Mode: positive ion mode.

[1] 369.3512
71.0840 -- 32 | 81.0696 -- 19 "C6H9+" | 97.0998 -- 21 | 105.0690 -- 23 "C8H9+" | 109.1008 -- 52 "C8H13+" |
121.1005 -- 28 "C9H13+" | 147.1171 -- 66 "C11H15+" | 161.1331 -- 43 | 175.1472 -- 69 "C13H19+" | 189.1585 -- 22 |
215.1791 -- 32 "C16H23+" | 259.2408 -- 41 "C19H31+" | 287.2693 -- 19 | 369.3508 -- 100 "C27H45+ precursor"
-> The ion is C27H45+. Likely class: Steroids and steroid derivatives.
Structure candidates, most likely first: 9,10-seco-5,7,10(19)-cholestatriene, C=C1CCCCC1=CC=C1CCCC2(C)C1CCC2C(C)CCCC(C)C as [M+H]+ 0.06; Cholesterol, CC(C)CCCC(C)C1CCC2C3CC=C4CC(O)CCC4(C)C3CCC12C as [M+H-H2O]+ 0.06; CC(C)CCCC(C)C1CCC2C3CC(O)C4=CCCCC4(C)C3CCC12C as [M+H-H2O]+ 0.03; none of these 0.85

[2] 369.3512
69.0688 -- 25 "C5H9+" | 81.0697 -- 33 "C6H9+" | 83.0841 -- 46 | 89.0629 -- 27 | 95.0836 -- 34 |
109.1014 -- 61 "C8H13+" | 147.1166 -- 90 "C11H15+" | 149.1319 -- 28 "C11H17+" | 159.1162 -- 25 "C12H15+" | 161.1304 -- 62 |
175.1474 -- 31 "C13H19+" | 189.1625 -- 24 "C14H21+" | 259.2441 -- 25 | 369.3494 -- 100 "C27H45+ precursor"
-> The ion is C27H45+.

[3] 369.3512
57.0700 -- 36 "C4H9+" | 67.0554 -- 31 | 69.0698 -- 24 "C5H9+" | 71.0857 -- 34 "C5H11+" | 81.0706 -- 48 "C6H9+" |
95.0851 -- 25 "C7H11+" | 97.1006 -- 53 "C7H13+" | 111.1182 -- 24 | 135.1161 -- 44 "C10H15+" | 147.1157 -- 42 "C11H15+" |
161.1307 -- 48 | 175.1470 -- 62 "C13H19+" | 229.1922 -- 30 | 369.3490 -- 100 "C27H45+ precursor"
-> The ion is C27H45+. Likely class: Steroids and steroid derivatives.
Structure candidates, most likely first: Cholesterol, CC(C)CCCC(C)C1CCC2C3CC=C4CC(O)CCC4(C)C3CCC12C as [M+H-H2O]+ 0.20; CC(C)CCCC(C)C1CCC2C3C=CC4=CCCCC4(C)C3CCC12C as [M+H]+ 0.10; 9,10-seco-5,7,10(19)-cholestatriene, C=C1CCCCC1=CC=C1CCCC2(C)C1CCC2C(C)CCCC(C)C as [M+H]+ 0.06; Cholesta-3,5-diene, CC(C)CCCC(C)C1CCC2C3CC=C4C=CCCC4(C)C3CCC12C as [M+H]+ 0.06; Allocholesterol, CC(C)CCCC(C)C1CCC2C3CCC4=CC(O)CCC4(C)C3CCC12C as [M+H-H2O]+ 0.04; none of these 0.54

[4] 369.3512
69.0704 -- 15 "C5H9+" | 81.0693 -- 21 "C6H9+" | 83.0851 -- 18 "C6H11+" | 95.0837 -- 18 | 107.0850 -- 24 "C8H11+" |
109.0989 -- 18 | 135.1160 -- 56 "C10H15+" | 147.1173 -- 100 "C11H15+" | 161.1315 -- 23 "C12H17+" | 175.1478 -- 27 "C13H19+" |
189.1627 -- 20 "C14H21+" | 215.1741 -- 19 | 229.1939 -- 19 "C17H25+" | 369.3503 -- 88 "C27H45+ precursor"
-> The ion is C27H45+. Likely class: Steroids and steroid derivatives.
Structure candidates, most likely first: Cholesterol, CC(C)CCCC(C)C1CCC2C3CC=C4CC(O)CCC4(C)C3CCC12C as [M+H-H2O]+ 0.26; CC(C)CCCC(C)C1CCC2C3CC(O)C4=CCCCC4(C)C3CCC12C as [M+H-H2O]+ 0.05; CC(C)=CCCC(C)C1CCC2C3CC=C4CCCCC4(C)C3CCC12C as [M+H]+ 0.05; Allocholesterol, CC(C)CCCC(C)C1CCC2C3CCC4=CC(O)CCC4(C)C3CCC12C as [M+H-H2O]+ 0.04; CC(CCCC1CC1)C1CCC2C3CC=C4CCCCC4(C)C3CCC12C as [M+H]+ 0.03; none of these 0.57

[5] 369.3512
57.0692 -- 40 "C4H9+" | 67.0531 -- 41 "C5H7+" | 69.0693 -- 38 "C5H9+" | 81.0702 -- 49 "C6H9+" | 95.0860 -- 40 "C7H11+" |
109.1012 -- 72 "C8H13+" | 123.1161 -- 37 "C9H15+" | 135.1177 -- 51 | 147.1147 -- 62 | 161.1317 -- 75 "C12H17+" |
215.1837 -- 40 | 229.1918 -- 49 | 259.2396 -- 66 | 369.3513 -- 100 "C27H45+ precursor"
-> The ion is C27H45+.

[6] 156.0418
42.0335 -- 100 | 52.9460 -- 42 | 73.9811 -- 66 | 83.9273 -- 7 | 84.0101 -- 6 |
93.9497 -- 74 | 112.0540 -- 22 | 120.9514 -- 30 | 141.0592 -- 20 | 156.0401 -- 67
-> Unassigned.

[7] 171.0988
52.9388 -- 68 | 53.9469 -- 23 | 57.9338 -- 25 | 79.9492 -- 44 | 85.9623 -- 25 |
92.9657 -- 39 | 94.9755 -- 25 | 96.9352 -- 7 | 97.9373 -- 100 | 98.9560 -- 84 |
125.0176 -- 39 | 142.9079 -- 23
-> No annotation.

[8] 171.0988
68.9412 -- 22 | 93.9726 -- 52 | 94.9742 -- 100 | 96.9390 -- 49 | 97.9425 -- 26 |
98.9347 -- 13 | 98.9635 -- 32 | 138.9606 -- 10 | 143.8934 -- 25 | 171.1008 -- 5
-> Unknown.

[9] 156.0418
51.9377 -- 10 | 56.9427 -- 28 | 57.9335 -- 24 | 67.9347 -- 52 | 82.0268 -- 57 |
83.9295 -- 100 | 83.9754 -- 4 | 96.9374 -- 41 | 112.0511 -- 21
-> Unknown.

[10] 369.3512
71.0847 -- 31 "C5H11+" | 95.0865 -- 42 | 109.1003 -- 30 "C8H13+" | 111.1169 -- 23 "C8H15+" | 123.1153 -- 14 |
135.1157 -- 44 "C10H15+" | 147.1161 -- 24 "C11H15+" | 149.1308 -- 21 | 161.1324 -- 23 "C12H17+" | 215.1785 -- 26 "C16H23+" |
221.2260 -- 18 "C16H29+" | 259.2393 -- 19 | 287.2672 -- 18 | 369.3522 -- 100 "C27H45+ precursor"
-> The ion is C27H45+.
Structure candidates, most likely first: Cholesterol, CC(C)CCCC(C)C1CCC2C3CC=C4CC(O)CCC4(C)C3CCC12C as [M+H-H2O]+ 0.24; 5alpha-cholest-7-en-3beta-ol, CC(C)CCCC(C)C1CCC2C3=CCC4CC(O)CCC4(C)C3CCC21C as [M+H-H2O]+ 0.05; Cholestan-3-One, CC(C)CCCC(C)C1CCC2C3CCC4CC(=O)CCC4(C)C3CCC12C as [M+H-H2O]+ 0.04; 9,10-seco-5,7,10(19)-cholestatriene, C=C1CCCCC1=CC=C1CCCC2(C)C1CCC2C(C)CCCC(C)C as [M+H]+ 0.03; none of these 0.64

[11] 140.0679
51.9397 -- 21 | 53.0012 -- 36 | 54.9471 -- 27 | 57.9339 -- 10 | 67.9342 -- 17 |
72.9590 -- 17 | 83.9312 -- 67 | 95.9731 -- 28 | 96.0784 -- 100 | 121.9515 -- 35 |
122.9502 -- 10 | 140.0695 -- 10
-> Unknown.

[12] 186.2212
41.0383 -- 4 "C3H5+" | 51.9387 -- 9 | 57.0701 -- 33 "C4H9+" | 74.0960 -- 1 "C4H12N+" | 84.0798 -- 7 |
100.9573 -- 2 | 112.9525 -- 4 | 130.1587 -- 28 "C8H20N+ loss of C4H8" | 140.1398 -- 4 | 155.0340 -- 3 |
186.2203 -- 100 "C12H28N+ precursor"
-> The ion is C12H28N+. Likely class: Organonitrogen compounds.

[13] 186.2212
41.0394 -- 11 "C3H5+" | 41.0530 -- 2 | 57.0700 -- 33 "C4H9+" | 68.9614 -- 2 | 70.0645 -- 3 |
72.0801 -- 11 "C4H10N+" | 72.9333 -- 7 | 74.0805 -- 8 | 74.0962 -- 29 "C4H12N+" | 128.1385 -- 4 |
130.1580 -- 32 "C8H20N+ loss of C4H8" | 133.0336 -- 4 | 140.1410 -- 12 | 186.2219 -- 100 "C12H28N+ precursor"
-> The ion is C12H28N+. Likely class: Organonitrogen compounds.

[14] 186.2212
41.0387 -- 35 "C3H5+" | 56.9410 -- 10 | 57.0700 -- 42 "C4H9+" | 72.0794 -- 8 | 128.1413 -- 17 |
130.1581 -- 88 "C8H20N+ loss of C4H8" | 186.2205 -- 100 "C12H28N+ precursor"
-> The ion is C12H28N+. Likely class: Organonitrogen compounds.

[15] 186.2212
41.0383 -- 25 "C3H5+" | 56.9431 -- 13 | 57.0699 -- 50 "C4H9+" | 72.9372 -- 24 | 74.0965 -- 29 "C4H12N+" |
100.9279 -- 10 | 114.0528 -- 10 | 130.1588 -- 60 "C8H20N+ loss of C4H8" | 141.0625 -- 4 | 186.2205 -- 100 "C12H28N+ precursor"
-> The ion is C12H28N+. Likely class: Organonitrogen compounds.

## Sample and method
Source: Homo sapiens
MS platform: 6545 Q-TOF LC/MS
Data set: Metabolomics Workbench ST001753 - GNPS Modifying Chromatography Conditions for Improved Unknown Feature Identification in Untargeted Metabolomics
